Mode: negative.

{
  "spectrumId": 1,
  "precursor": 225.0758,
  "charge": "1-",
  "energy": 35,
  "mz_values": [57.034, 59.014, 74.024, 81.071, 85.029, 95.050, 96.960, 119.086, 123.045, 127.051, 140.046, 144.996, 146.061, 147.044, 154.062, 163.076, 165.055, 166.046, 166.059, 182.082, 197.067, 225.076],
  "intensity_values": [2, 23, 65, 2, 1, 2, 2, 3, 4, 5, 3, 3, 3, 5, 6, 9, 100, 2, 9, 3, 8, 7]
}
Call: Composition C11H13O5-; not identified further. RT 283 s.
Peak formulas, by exact mass: 225.076 C11H13O5- precursor; 165.055 C9H9O3-; 163.076 C10H11O2-; 147.044 C9H7O2-; 123.045 C7H7O2-; 59.014 C2H3O2-

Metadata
Mass spectrometer: Thermo Orbitrap Exploris 480
Preparation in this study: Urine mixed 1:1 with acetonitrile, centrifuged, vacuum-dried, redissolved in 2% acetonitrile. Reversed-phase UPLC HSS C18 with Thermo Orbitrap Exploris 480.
Run type: pooled QC
This injection: sample source: Solvent Mixture; chromatography: Reversed phase; ACQUITY UPLC HSS C18 (100 x 2.1mm,1.8um)
Title: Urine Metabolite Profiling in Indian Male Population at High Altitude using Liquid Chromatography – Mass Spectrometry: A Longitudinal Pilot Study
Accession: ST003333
